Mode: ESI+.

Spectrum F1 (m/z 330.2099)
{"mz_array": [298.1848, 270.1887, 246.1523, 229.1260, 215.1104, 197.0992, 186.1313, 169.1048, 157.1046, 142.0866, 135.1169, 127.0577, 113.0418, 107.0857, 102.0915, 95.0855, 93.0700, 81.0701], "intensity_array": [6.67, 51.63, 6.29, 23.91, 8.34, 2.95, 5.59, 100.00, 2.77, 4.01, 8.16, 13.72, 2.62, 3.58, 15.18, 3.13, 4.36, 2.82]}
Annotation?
Likely formula C17H31NO3S ([M+H]+, ion C17H32NO3S+). Elutes at 10.6 min.
Fragment ions: m/z 298.1848 C16H28NO2S+ loss of CH4O | m/z 270.1887 C15H28NOS+ loss of C2H4O2 | m/z 246.1523 C12H24NO2S+ loss of C5H8O | m/z 229.1260 C12H21O2S+ | m/z 215.1104 C11H19O2S+ | m/z 186.1313 C10H20NS+ | m/z 169.1048 C10H17S+ | m/z 142.0866 C7H12NO2+ | m/z 135.1169 C10H15+ | m/z 127.0577 C7H11S+ | m/z 102.0915 C5H12NO+ | m/z 93.0700 C7H9+

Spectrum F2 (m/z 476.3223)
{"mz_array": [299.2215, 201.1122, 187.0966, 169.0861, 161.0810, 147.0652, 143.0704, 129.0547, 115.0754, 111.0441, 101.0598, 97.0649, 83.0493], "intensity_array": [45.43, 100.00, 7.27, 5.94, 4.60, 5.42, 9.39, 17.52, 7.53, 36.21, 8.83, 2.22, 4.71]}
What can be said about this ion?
Ion formula C24H46NO8+; adduct and structure open. Elutes at 10.9 min.
Fragment ions: m/z 299.2215 C17H31O4+ | m/z 201.1122 C10H17O4+ | m/z 187.0966 C9H15O4+ | m/z 169.0861 C9H13O3+ | m/z 161.0810 C7H13O4+ | m/z 147.0652 C6H11O4+ | m/z 143.0704 C7H11O3+ | m/z 129.0547 C6H9O3+ | m/z 115.0754 C6H11O2+ | m/z 111.0441 C6H7O2+ | m/z 101.0598 C5H9O2+ | m/z 83.0493 C5H7O+

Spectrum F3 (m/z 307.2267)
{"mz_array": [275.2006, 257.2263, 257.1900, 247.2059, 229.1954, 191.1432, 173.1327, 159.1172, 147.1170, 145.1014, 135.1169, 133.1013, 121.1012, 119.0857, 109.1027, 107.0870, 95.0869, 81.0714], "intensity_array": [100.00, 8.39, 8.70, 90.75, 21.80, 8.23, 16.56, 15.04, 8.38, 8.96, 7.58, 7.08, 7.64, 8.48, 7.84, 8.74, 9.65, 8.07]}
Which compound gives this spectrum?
Likely formula C19H30O3 ([M+H]+, ion C19H31O3+). Elutes at 10.7 min.
Fragment ions: m/z 275.2006 C18H27O2+ loss of CH4O | m/z 257.1900 C18H25O+ loss of CH6O2 | m/z 247.2059 C17H27O+ loss of C2H4O2 | m/z 229.1954 C17H25+ loss of C2H6O3 | m/z 191.1432 C13H19O+ | m/z 173.1327 C13H17+ | m/z 159.1172 C12H15+ | m/z 147.1170 C11H15+ | m/z 145.1014 C11H13+ | m/z 135.1169 C10H15+ | m/z 133.1013 C10H13+ | m/z 121.1012 C9H13+ | m/z 119.0857 C9H11+

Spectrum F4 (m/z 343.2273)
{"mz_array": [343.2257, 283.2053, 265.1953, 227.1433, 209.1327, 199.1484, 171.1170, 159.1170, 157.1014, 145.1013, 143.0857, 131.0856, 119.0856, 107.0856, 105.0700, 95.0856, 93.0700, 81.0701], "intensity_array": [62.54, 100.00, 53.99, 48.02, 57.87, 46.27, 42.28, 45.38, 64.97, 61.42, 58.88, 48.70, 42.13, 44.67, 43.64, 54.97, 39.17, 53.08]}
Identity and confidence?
Ion formula C22H31O3+; adduct and structure open. Elutes at 10.6 min.
Fragment ions: m/z 343.2257 C22H31O3+ (precursor) | m/z 283.2053 C20H27O+ loss of C2H4O2 | m/z 265.1953 C20H25+ loss of C2H6O3 | m/z 227.1433 C16H19O+ | m/z 209.1327 C16H17+ | m/z 199.1484 C15H19+ | m/z 171.1170 C13H15+ | m/z 159.1170 C12H15+ | m/z 157.1014 C12H13+ | m/z 145.1013 C11H13+ | m/z 143.0857 C11H11+ | m/z 131.0856 C10H11+ | m/z 119.0856 C9H11+ | m/z 107.0856 C8H11+ | m/z 105.0700 C8H9+ | m/z 95.0856 C7H11+ | m/z 93.0700 C7H9+ | m/z 81.0701 C6H9+

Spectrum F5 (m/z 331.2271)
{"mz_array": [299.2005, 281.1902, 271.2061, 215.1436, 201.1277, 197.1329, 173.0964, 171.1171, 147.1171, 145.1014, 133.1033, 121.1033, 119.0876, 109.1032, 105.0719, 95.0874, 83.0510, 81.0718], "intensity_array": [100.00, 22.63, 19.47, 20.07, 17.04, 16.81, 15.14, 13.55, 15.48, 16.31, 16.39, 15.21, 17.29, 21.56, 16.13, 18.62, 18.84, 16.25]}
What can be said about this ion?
Ion formula C21H31O3+; adduct and structure open. Elutes at 10.7 min.
Fragment ions: m/z 299.2005 C20H27O2+ loss of CH4O | m/z 281.1902 C20H25O+ loss of CH6O2 | m/z 271.2061 C19H27O+ loss of C2H4O2 | m/z 215.1436 C15H19O+ | m/z 201.1277 C14H17O+ | m/z 197.1329 C15H17+ | m/z 173.0964 C12H13O+ | m/z 171.1171 C13H15+ | m/z 147.1171 C11H15+ | m/z 145.1014 C11H13+

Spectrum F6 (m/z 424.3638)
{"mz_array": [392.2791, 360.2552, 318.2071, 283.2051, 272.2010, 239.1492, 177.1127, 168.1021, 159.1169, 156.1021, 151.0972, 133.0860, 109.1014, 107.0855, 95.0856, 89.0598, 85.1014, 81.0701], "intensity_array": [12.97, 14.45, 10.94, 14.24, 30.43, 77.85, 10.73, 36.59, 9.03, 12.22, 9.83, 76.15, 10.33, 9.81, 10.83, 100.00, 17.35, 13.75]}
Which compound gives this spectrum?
Ion formula C22H50NO6+; adduct and structure open. Elutes at 10.8 min.
Fragment ions: m/z 239.1492 C10H23O6+ | m/z 168.1021 C9H14NO2+ | m/z 159.1169 C12H15+ | m/z 156.1021 C8H14NO2+ | m/z 151.0972 C6H15O4+ | m/z 109.1014 C8H13+ | m/z 107.0855 C8H11+ | m/z 95.0856 C7H11+ | m/z 85.1014 C6H13+ | m/z 81.0701 C6H9+

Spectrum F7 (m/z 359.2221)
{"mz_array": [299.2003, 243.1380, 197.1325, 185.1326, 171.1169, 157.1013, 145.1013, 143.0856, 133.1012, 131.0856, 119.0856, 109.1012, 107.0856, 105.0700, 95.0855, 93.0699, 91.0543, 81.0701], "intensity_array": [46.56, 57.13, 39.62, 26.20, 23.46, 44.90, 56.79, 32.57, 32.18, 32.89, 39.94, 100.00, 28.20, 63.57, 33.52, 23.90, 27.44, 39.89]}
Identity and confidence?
Ion formula C22H31O4+; adduct and structure open. Elutes at 10.4 min.
Fragment ions: m/z 299.2003 C20H27O2+ loss of C2H4O2 | m/z 243.1380 C16H19O2+ | m/z 197.1325 C15H17+ | m/z 185.1326 C14H17+ | m/z 171.1169 C13H15+ | m/z 157.1013 C12H13+ | m/z 145.1013 C11H13+ | m/z 143.0856 C11H11+ | m/z 133.1012 C10H13+ | m/z 131.0856 C10H11+ | m/z 119.0856 C9H11+ | m/z 109.1012 C8H13+ | m/z 107.0856 C8H11+ | m/z 105.0700 C8H9+ | m/z 95.0855 C7H11+ | m/z 93.0699 C7H9+ | m/z 91.0543 C7H7+ | m/z 81.0701 C6H9+

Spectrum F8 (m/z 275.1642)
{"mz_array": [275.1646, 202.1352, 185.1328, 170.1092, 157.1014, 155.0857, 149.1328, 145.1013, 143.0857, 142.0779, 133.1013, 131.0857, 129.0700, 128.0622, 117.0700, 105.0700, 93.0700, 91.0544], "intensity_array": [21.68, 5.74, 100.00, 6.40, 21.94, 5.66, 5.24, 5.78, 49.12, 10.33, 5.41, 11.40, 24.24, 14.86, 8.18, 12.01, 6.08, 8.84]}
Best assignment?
Ion formula C17H23O3+; adduct and structure open. Elutes at 10.4 min.
Fragment ions: m/z 275.1646 C17H23O3+ (precursor) | m/z 185.1328 C14H17+ loss of C3H6O3 | m/z 157.1014 C12H13+ | m/z 155.0857 C12H11+ | m/z 149.1328 C11H17+ | m/z 145.1013 C11H13+ | m/z 143.0857 C11H11+ | m/z 142.0779 C11H10+• | m/z 133.1013 C10H13+ | m/z 131.0857 C10H11+ | m/z 129.0700 C10H9+ | m/z 128.0622 C10H8+• | m/z 117.0700 C9H9+ | m/z 105.0700 C8H9+ | m/z 93.0700 C7H9+ | m/z 91.0544 C7H7+

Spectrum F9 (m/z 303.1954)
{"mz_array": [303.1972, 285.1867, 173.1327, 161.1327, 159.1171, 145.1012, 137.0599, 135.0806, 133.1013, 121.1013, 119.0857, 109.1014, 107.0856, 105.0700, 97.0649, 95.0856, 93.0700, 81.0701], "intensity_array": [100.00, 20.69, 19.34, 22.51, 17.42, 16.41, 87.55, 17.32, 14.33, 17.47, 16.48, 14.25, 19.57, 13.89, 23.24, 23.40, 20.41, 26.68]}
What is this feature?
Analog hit: nandrolone | CC12CCC3C4=C(CCC3C1CCC2O)CC(=O)CC4 | [M+H]+ | delta +27.9949 | +CO. That gives C19H26O3 ([M+H]+). The link is tentative. Elutes at 10.2 min.
Fragment ions: m/z 303.1972 C19H27O3+ (precursor) | m/z 161.1327 C12H17+ | m/z 159.1171 C12H15+ | m/z 145.1012 C11H13+ | m/z 137.0599 C8H9O2+ | m/z 135.0806 C9H11O+ | m/z 133.1013 C10H13+ | m/z 121.1013 C9H13+ | m/z 119.0857 C9H11+ | m/z 109.1014 C8H13+ | m/z 107.0856 C8H11+ | m/z 105.0700 C8H9+ | m/z 97.0649 C6H9O+ | m/z 95.0856 C7H11+ | m/z 93.0700 C7H9+ | m/z 81.0701 C6H9+

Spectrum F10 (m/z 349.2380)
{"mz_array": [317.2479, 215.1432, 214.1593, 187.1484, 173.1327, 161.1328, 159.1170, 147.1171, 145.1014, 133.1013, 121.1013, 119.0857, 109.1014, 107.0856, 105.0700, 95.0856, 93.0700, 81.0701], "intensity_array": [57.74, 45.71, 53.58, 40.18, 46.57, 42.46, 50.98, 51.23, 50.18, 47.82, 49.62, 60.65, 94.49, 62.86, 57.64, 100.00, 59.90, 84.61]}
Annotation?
Ion formula C21H33O4+; adduct and structure open. Elutes at 10.1 min.
Fragment ions: m/z 215.1432 C15H19O+ | m/z 187.1484 C14H19+ | m/z 173.1327 C13H17+ | m/z 161.1328 C12H17+ | m/z 159.1170 C12H15+ | m/z 147.1171 C11H15+ | m/z 145.1014 C11H13+ | m/z 133.1013 C10H13+ | m/z 121.1013 C9H13+ | m/z 119.0857 C9H11+ | m/z 109.1014 C8H13+ | m/z 107.0856 C8H11+ | m/z 105.0700 C8H9+ | m/z 95.0856 C7H11+ | m/z 93.0700 C7H9+ | m/z 81.0701 C6H9+

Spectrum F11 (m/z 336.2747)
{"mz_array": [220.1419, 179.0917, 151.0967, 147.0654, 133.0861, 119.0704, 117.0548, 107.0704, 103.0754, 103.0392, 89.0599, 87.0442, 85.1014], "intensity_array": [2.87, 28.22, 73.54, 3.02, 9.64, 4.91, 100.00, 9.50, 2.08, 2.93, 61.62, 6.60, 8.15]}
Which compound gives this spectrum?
Likely formula C17H34O5 ([M+NH4]+, ion C17H38NO5+). Elutes at 10.8 min.
Candidates for C17H34O5 [M+NH4]+, with the chance of each: methyl 2-[2-(2-decoxyethoxy)ethoxy]acetate, CCCCCCCCCCOCCOCCOCC(=O)OC: 22% | none of these: 78%
Fragment ions: m/z 179.0917 C7H15O5+ | m/z 151.0967 C6H15O4+ | m/z 119.0704 C5H11O3+ | m/z 117.0548 C5H9O3+ | m/z 107.0704 C4H11O3+ | m/z 87.0442 C4H7O2+ | m/z 85.1014 C6H13+

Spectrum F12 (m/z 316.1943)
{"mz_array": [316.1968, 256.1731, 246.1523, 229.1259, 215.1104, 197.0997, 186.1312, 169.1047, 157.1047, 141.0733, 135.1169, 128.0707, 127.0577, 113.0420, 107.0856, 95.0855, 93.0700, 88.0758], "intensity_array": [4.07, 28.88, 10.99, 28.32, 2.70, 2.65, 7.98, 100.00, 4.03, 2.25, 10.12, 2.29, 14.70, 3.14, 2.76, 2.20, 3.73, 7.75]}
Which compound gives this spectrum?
Likely formula C16H29NO3S ([M+H]+, ion C16H30NO3S+). Elutes at 10.3 min.
Fragment ions: m/z 316.1968 C16H30NO3S+ (precursor) | m/z 256.1731 C14H26NOS+ loss of C2H4O2 | m/z 246.1523 C12H24NO2S+ loss of C4H6O | m/z 229.1259 C12H21O2S+ loss of C4H9NO | m/z 186.1312 C10H20NS+ | m/z 169.1047 C10H17S+ | m/z 157.1047 C9H17S+ | m/z 135.1169 C10H15+ | m/z 127.0577 C7H11S+ | m/z 88.0758 C4H10NO+

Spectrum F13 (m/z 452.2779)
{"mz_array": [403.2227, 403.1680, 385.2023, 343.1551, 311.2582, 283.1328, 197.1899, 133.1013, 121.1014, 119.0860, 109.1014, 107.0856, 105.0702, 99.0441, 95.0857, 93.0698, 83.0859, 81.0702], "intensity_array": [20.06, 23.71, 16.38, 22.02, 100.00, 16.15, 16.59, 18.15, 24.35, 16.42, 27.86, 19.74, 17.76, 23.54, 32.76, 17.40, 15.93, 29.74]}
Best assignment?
LPE 16:1, C21H42NO7P, [M+H]+; lysophosphatidylethanolamine by its class-specific fragments. Elutes at 9.8 min.
Fragment ions: m/z 311.2582 C19H35O3+ | m/z 197.1899 C13H25O+ | m/z 133.1013 C10H13+ | m/z 121.1014 C9H13+ | m/z 119.0860 C9H11+ | m/z 109.1014 C8H13+ | m/z 107.0856 C8H11+ | m/z 105.0702 C8H9+ | m/z 99.0441 C5H7O2+ | m/z 95.0857 C7H11+ | m/z 93.0698 C7H9+ | m/z 83.0859 C6H11+ | m/z 81.0702 C6H9+

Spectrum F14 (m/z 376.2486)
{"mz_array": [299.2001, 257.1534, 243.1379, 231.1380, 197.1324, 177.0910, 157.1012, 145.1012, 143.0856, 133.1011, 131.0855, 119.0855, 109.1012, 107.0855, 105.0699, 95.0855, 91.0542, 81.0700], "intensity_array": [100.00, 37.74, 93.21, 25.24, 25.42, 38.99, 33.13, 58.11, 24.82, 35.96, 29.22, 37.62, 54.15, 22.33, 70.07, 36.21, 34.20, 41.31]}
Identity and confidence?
Likely formula C22H30O4 ([M+NH4]+, ion C22H34NO4+). Elutes at 10.5 min.
Fragment ions: m/z 299.2001 C20H27O2+ loss of C2H7NO2 | m/z 257.1534 C17H21O2+ | m/z 243.1379 C16H19O2+ | m/z 231.1380 C15H19O2+ | m/z 197.1324 C15H17+ | m/z 177.0910 C11H13O2+ | m/z 157.1012 C12H13+ | m/z 145.1012 C11H13+ | m/z 143.0856 C11H11+ | m/z 133.1011 C10H13+ | m/z 131.0855 C10H11+ | m/z 119.0855 C9H11+ | m/z 109.1012 C8H13+ | m/z 107.0855 C8H11+ | m/z 105.0699 C8H9+ | m/z 95.0855 C7H11+ | m/z 91.0542 C7H7+ | m/z 81.0700 C6H9+

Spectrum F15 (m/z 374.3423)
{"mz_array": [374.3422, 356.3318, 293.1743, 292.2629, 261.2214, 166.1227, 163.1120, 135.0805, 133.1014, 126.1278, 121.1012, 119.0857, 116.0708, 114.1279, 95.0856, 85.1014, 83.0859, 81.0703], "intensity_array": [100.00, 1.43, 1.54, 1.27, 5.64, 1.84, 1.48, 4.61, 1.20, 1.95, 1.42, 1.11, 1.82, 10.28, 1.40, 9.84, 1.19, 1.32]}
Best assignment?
Likely formula C25H43NO ([M+H]+, ion C25H44NO+). Elutes at 10.0 min.
Fragment ions: m/z 374.3422 C25H44NO+ (precursor) | m/z 356.3318 C25H42N+ loss of H2O | m/z 292.2629 C19H34NO+ loss of C6H10 | m/z 261.2214 C18H29O+ | m/z 166.1227 C10H16NO+ | m/z 163.1120 C11H15O+ | m/z 135.0805 C9H11O+ | m/z 133.1014 C10H13+ | m/z 126.1278 C8H16N+ | m/z 121.1012 C9H13+ | m/z 119.0857 C9H11+ | m/z 114.1279 C7H16N+ | m/z 95.0856 C7H11+ | m/z 85.1014 C6H13+ | m/z 83.0859 C6H11+ | m/z 81.0703 C6H9+

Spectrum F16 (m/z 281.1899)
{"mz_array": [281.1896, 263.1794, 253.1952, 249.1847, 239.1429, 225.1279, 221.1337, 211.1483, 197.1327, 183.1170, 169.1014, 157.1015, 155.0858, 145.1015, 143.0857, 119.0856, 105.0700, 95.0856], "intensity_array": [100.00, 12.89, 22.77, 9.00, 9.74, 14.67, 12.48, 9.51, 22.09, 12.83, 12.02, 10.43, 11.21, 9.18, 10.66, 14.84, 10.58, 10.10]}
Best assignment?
Ion formula C20H25O+; adduct and structure open. Elutes at 10.6 min.
Fragment ions: m/z 281.1896 C20H25O+ (precursor) | m/z 263.1794 C20H23+ loss of H2O | m/z 253.1952 C19H25+ loss of CO | m/z 239.1429 C17H19O+ loss of C3H6 | m/z 225.1279 C16H17O+ loss of C4H8 | m/z 221.1337 C17H17+ loss of C3H8O | m/z 211.1483 C16H19+ loss of C4H6O | m/z 197.1327 C15H17+ loss of C5H8O | m/z 183.1170 C14H15+ loss of C6H10O | m/z 169.1014 C13H13+ | m/z 157.1015 C12H13+ | m/z 155.0858 C12H11+ | m/z 145.1015 C11H13+ | m/z 143.0857 C11H11+ | m/z 119.0856 C9H11+ | m/z 105.0700 C8H9+ | m/z 95.0856 C7H11+

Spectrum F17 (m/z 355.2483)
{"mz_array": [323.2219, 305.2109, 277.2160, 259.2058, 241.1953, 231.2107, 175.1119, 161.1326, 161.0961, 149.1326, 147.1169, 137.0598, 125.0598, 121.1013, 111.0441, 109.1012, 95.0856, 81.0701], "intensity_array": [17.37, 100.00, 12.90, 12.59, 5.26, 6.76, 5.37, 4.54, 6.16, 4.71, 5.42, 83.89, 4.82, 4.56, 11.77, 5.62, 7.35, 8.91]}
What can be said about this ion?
Likely formula C20H34O5 ([M+H]+, ion C20H35O5+). Elutes at 10.5 min.
Fragment ions: m/z 323.2219 C19H31O4+ loss of CH4O | m/z 305.2109 C19H29O3+ loss of CH6O2 | m/z 277.2160 C18H29O2+ loss of C2H6O3 | m/z 259.2058 C18H27O+ loss of C2H8O4 | m/z 241.1953 C18H25+ | m/z 231.2107 C17H27+ | m/z 175.1119 C12H15O+ | m/z 161.1326 C12H17+ | m/z 161.0961 C11H13O+ | m/z 149.1326 C11H17+ | m/z 147.1169 C11H15+ | m/z 137.0598 C8H9O2+ | m/z 125.0598 C7H9O2+ | m/z 121.1013 C9H13+ | m/z 111.0441 C6H7O2+ | m/z 109.1012 C8H13+ | m/z 95.0856 C7H11+ | m/z 81.0701 C6H9+

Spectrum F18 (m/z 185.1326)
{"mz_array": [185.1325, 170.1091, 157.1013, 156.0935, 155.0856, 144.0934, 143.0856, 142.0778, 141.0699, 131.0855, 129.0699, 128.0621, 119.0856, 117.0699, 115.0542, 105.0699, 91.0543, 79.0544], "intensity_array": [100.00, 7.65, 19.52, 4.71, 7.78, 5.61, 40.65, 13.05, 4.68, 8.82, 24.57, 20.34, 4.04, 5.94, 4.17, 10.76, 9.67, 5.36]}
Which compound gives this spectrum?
Ion formula C14H17+; adduct and structure open. Elutes at 10.4 min.
Fragment ions: m/z 185.1325 C14H17+ (precursor) | m/z 170.1091 C13H14+• | m/z 157.1013 C12H13+ loss of C2H4 | m/z 156.0935 C12H12+• | m/z 155.0856 C12H11+ loss of C2H6 | m/z 144.0934 C11H12+• | m/z 143.0856 C11H11+ loss of C3H6 | m/z 142.0778 C11H10+• | m/z 141.0699 C11H9+ loss of C3H8 | m/z 131.0855 C10H11+ loss of C4H6 | m/z 129.0699 C10H9+ loss of C4H8 | m/z 128.0621 C10H8+• | m/z 119.0856 C9H11+ loss of C5H6 | m/z 117.0699 C9H9+ loss of C5H8 | m/z 115.0542 C9H7+ loss of C5H10 | m/z 105.0699 C8H9+ loss of C6H8 | m/z 91.0543 C7H7+ loss of C7H10 | m/z 79.0544 C6H7+

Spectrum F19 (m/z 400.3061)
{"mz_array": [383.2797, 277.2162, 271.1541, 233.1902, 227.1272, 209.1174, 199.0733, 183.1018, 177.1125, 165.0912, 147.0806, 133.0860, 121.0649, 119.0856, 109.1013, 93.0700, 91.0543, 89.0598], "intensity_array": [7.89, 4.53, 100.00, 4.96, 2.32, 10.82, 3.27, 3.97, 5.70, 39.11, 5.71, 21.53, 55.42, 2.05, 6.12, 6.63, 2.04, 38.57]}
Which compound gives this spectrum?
Ion formula C22H42NO5+; adduct and structure open. Elutes at 10.4 min.
Fragment ions: m/z 383.2797 C22H39O5+ loss of NH3 | m/z 271.1541 C14H23O5+ | m/z 209.1174 C12H17O3+ | m/z 165.0912 C10H13O2+ | m/z 147.0806 C10H11O+ | m/z 121.0649 C8H9O+ | m/z 109.1013 C8H13+ | m/z 93.0700 C7H9+

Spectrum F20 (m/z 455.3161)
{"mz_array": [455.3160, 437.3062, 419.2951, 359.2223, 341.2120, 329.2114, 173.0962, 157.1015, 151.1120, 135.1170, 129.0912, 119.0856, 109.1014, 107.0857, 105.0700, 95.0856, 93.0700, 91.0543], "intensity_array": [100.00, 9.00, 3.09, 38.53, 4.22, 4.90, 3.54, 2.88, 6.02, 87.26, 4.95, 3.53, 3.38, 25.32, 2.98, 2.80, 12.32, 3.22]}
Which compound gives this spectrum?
Ion formula C29H43O4+; adduct and structure open. Elutes at 10.3 min.
Fragment ions: m/z 455.3160 C29H43O4+ (precursor) | m/z 437.3062 C29H41O3+ loss of H2O | m/z 359.2223 C22H31O4+ loss of C7H12 | m/z 341.2120 C22H29O3+ | m/z 329.2114 C21H29O3+ | m/z 173.0962 C12H13O+ | m/z 151.1120 C10H15O+ | m/z 135.1170 C10H15+ | m/z 129.0912 C7H13O2+ | m/z 119.0856 C9H11+ | m/z 107.0857 C8H11+ | m/z 93.0700 C7H9+

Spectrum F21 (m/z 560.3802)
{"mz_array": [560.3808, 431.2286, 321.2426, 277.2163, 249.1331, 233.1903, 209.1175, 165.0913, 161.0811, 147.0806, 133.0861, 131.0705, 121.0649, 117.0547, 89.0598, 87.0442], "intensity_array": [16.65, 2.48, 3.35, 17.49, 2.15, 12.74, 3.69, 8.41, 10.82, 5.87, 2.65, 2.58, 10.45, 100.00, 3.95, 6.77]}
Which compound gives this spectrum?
Likely formula C29H50O9 ([M+NH4]+, ion C29H54NO9+). Likely class: Benzene and substituted derivatives. Elutes at 10.7 min.
Candidates for C29H50O9 [M+NH4]+, with the chance of each: COC(=O)COCCOCCOCCOCCOCCOCCOc1ccc(C(C)(C)CC(C)(C)C)cc1 (in silico): 22% | CCCCCCCCc1ccc(OCCOCCOCCOCCOCCOCCOCC(=O)OC)cc1: 4% | none of these: 74%
Fragment ions: m/z 560.3808 C29H54NO9+ (precursor) | m/z 277.2163 C18H29O2+ | m/z 233.1903 C16H25O+ | m/z 165.0913 C10H13O2+ | m/z 161.0811 C7H13O4+ | m/z 147.0806 C10H11O+ | m/z 121.0649 C8H9O+ | m/z 117.0547 C5H9O3+ | m/z 87.0442 C4H7O2+

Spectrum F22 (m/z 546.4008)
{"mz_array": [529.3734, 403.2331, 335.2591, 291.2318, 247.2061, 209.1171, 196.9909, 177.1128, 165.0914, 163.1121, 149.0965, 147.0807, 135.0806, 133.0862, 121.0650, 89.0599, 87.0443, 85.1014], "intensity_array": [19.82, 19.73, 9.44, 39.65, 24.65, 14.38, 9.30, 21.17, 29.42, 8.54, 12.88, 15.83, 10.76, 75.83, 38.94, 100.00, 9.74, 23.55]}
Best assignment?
Ion formula C29H56NO8+; adduct and structure open. Elutes at 10.7 min.
Fragment ions: m/z 529.3734 C29H53O8+ loss of NH3 | m/z 403.2331 C20H35O8+ | m/z 291.2318 C19H31O2+ | m/z 247.2061 C17H27O+ | m/z 209.1171 C12H17O3+ | m/z 165.0914 C10H13O2+ | m/z 163.1121 C11H15O+ | m/z 149.0965 C10H13O+ | m/z 147.0807 C10H11O+ | m/z 135.0806 C9H11O+ | m/z 121.0650 C8H9O+ | m/z 87.0443 C4H7O2+ | m/z 85.1014 C6H13+

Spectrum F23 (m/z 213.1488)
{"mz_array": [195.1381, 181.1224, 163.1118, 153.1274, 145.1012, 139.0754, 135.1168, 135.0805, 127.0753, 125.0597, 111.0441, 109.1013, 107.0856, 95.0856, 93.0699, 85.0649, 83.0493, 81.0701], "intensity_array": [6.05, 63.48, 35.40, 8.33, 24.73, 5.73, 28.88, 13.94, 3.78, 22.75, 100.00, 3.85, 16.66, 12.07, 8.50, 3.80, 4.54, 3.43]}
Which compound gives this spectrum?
Ion formula C12H21O3+; adduct and structure open. Elutes at 9.8 min.
Fragment ions: m/z 195.1381 C12H19O2+ loss of H2O | m/z 181.1224 C11H17O2+ loss of CH4O | m/z 163.1118 C11H15O+ loss of CH6O2 | m/z 153.1274 C10H17O+ loss of C2H4O2 | m/z 145.1012 C11H13+ loss of CH8O3 | m/z 139.0754 C8H11O2+ loss of C4H10O | m/z 135.1168 C10H15+ loss of C2H6O3 | m/z 135.0805 C9H11O+ loss of C3H10O2 | m/z 125.0597 C7H9O2+ loss of C5H12O | m/z 111.0441 C6H7O2+ | m/z 107.0856 C8H11+ | m/z 95.0856 C7H11+ | m/z 93.0699 C7H9+ | m/z 83.0493 C5H7O+

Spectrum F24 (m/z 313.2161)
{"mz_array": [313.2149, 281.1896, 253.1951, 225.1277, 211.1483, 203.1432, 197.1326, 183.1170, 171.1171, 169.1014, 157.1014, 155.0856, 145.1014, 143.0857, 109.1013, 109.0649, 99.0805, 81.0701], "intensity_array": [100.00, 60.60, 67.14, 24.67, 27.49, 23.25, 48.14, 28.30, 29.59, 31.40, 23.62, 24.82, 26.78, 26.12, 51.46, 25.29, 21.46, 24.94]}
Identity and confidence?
Ion formula C21H29O2+; adduct and structure open. Elutes at 10.8 min.
Fragment ions: m/z 313.2149 C21H29O2+ (precursor) | m/z 281.1896 C20H25O+ loss of CH4O | m/z 253.1951 C19H25+ loss of C2H4O2 | m/z 225.1277 C16H17O+ loss of C5H12O | m/z 211.1483 C16H19+ | m/z 203.1432 C14H19O+ | m/z 197.1326 C15H17+ | m/z 183.1170 C14H15+ | m/z 171.1171 C13H15+ | m/z 169.1014 C13H13+ | m/z 157.1014 C12H13+ | m/z 155.0856 C12H11+ | m/z 145.1014 C11H13+ | m/z 143.0857 C11H11+ | m/z 109.1013 C8H13+ | m/z 109.0649 C7H9O+ | m/z 99.0805 C6H11O+ | m/z 81.0701 C6H9+

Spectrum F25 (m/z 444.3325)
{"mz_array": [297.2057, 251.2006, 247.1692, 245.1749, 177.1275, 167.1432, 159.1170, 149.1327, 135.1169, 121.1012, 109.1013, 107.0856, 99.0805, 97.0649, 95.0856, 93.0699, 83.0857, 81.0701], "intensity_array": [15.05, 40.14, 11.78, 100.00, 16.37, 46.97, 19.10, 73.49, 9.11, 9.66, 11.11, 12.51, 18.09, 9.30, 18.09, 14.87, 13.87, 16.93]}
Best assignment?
Ion formula C24H46NO6+; adduct and structure open. Elutes at 10.8 min.
Fragment ions: m/z 297.2057 C17H29O4+ | m/z 251.2006 C16H27O2+ | m/z 245.1749 C13H25O4+ | m/z 177.1275 C12H17O+ | m/z 167.1432 C11H19O+ | m/z 159.1170 C12H15+ | m/z 149.1327 C11H17+ | m/z 135.1169 C10H15+ | m/z 121.1012 C9H13+ | m/z 109.1013 C8H13+ | m/z 107.0856 C8H11+ | m/z 99.0805 C6H11O+ | m/z 97.0649 C6H9O+ | m/z 95.0856 C7H11+ | m/z 93.0699 C7H9+ | m/z 83.0857 C6H11+ | m/z 81.0701 C6H9+

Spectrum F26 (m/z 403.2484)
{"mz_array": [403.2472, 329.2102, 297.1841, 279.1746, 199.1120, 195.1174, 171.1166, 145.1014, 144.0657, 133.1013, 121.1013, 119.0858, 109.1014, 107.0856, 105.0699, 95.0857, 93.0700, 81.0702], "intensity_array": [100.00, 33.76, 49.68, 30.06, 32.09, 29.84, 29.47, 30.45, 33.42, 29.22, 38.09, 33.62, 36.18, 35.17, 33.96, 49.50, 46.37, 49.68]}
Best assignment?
Ion formula C24H35O5+; adduct and structure open. Elutes at 10.5 min.
Fragment ions: m/z 403.2472 C24H35O5+ (precursor) | m/z 199.1120 C14H15O+ | m/z 195.1174 C15H15+ | m/z 171.1166 C13H15+ | m/z 145.1014 C11H13+ | m/z 133.1013 C10H13+ | m/z 121.1013 C9H13+ | m/z 119.0858 C9H11+ | m/z 109.1014 C8H13+ | m/z 107.0856 C8H11+ | m/z 105.0699 C8H9+ | m/z 95.0857 C7H11+ | m/z 93.0700 C7H9+ | m/z 81.0702 C6H9+

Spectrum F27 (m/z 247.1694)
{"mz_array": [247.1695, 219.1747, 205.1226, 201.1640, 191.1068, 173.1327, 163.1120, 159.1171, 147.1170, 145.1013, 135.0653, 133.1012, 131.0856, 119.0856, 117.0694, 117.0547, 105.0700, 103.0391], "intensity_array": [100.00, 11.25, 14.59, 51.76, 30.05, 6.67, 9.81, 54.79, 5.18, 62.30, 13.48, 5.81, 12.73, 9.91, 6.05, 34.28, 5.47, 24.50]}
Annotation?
Ion formula C16H23O2+; adduct and structure open. Elutes at 10.3 min.
Fragment ions: m/z 247.1695 C16H23O2+ (precursor) | m/z 219.1747 C15H23O+ loss of CO | m/z 205.1226 C13H17O2+ loss of C3H6 | m/z 201.1640 C15H21+ loss of CH2O2 | m/z 191.1068 C12H15O2+ loss of C4H8 | m/z 173.1327 C13H17+ loss of C3H6O2 | m/z 163.1120 C11H15O+ loss of C5H8O | m/z 159.1171 C12H15+ loss of C4H8O2 | m/z 147.1170 C11H15+ | m/z 145.1013 C11H13+ | m/z 133.1012 C10H13+ | m/z 131.0856 C10H11+ | m/z 119.0856 C9H11+ | m/z 117.0694 C9H9+ | m/z 105.0700 C8H9+

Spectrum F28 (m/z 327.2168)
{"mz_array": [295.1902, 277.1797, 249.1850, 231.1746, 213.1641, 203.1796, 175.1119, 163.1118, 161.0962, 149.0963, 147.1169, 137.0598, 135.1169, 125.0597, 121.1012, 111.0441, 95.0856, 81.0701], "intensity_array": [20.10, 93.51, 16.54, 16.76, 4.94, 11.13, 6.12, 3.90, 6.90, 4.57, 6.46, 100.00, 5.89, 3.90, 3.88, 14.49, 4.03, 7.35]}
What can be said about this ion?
Likely formula C18H30O5 ([M+H]+, ion C18H31O5+). Elutes at 10.0 min.
Candidates for C18H30O5 [M+H]+, with the chance of each: 11-(2-methoxy-3,4-dimethyl-5-oxofuran-2-yl)undecanoic acid, COC1(CCCCCCCCCCC(=O)O)OC(=O)C(C)=C1C: 41% | COC(=O)CCCCCCCCCCC1(O)OC(=O)C(C)=C1C: 11% | none of these: 48%
Fragment ions: m/z 295.1902 C17H27O4+ loss of CH4O | m/z 277.1797 C17H25O3+ loss of CH6O2 | m/z 249.1850 C16H25O2+ loss of C2H6O3 | m/z 231.1746 C16H23O+ loss of C2H8O4 | m/z 213.1641 C16H21+ | m/z 203.1796 C15H23+ | m/z 175.1119 C12H15O+ | m/z 161.0962 C11H13O+ | m/z 149.0963 C10H13O+ | m/z 147.1169 C11H15+ | m/z 137.0598 C8H9O2+ | m/z 135.1169 C10H15+ | m/z 111.0441 C6H7O2+ | m/z 95.0856 C7H11+ | m/z 81.0701 C6H9+

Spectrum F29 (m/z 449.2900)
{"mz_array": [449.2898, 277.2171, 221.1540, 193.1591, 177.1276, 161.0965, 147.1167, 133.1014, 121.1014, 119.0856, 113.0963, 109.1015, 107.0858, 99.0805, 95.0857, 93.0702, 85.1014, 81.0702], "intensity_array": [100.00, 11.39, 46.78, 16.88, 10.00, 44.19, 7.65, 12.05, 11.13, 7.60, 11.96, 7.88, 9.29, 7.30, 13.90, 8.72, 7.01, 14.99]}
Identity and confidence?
Ion formula C26H41O6+; adduct and structure open. Elutes at 10.9 min.
Fragment ions: m/z 449.2898 C26H41O6+ (precursor) | m/z 277.2171 C18H29O2+ | m/z 221.1540 C14H21O2+ | m/z 193.1591 C13H21O+ | m/z 177.1276 C12H17O+ | m/z 161.0965 C11H13O+ | m/z 147.1167 C11H15+ | m/z 133.1014 C10H13+ | m/z 121.1014 C9H13+ | m/z 119.0856 C9H11+ | m/z 113.0963 C7H13O+ | m/z 109.1015 C8H13+ | m/z 107.0858 C8H11+ | m/z 99.0805 C6H11O+ | m/z 95.0857 C7H11+ | m/z 93.0702 C7H9+ | m/z 85.1014 C6H13+ | m/z 81.0702 C6H9+

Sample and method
Source given for the study: environmental samples
Mass spectrometer: Q Exactive
Preparation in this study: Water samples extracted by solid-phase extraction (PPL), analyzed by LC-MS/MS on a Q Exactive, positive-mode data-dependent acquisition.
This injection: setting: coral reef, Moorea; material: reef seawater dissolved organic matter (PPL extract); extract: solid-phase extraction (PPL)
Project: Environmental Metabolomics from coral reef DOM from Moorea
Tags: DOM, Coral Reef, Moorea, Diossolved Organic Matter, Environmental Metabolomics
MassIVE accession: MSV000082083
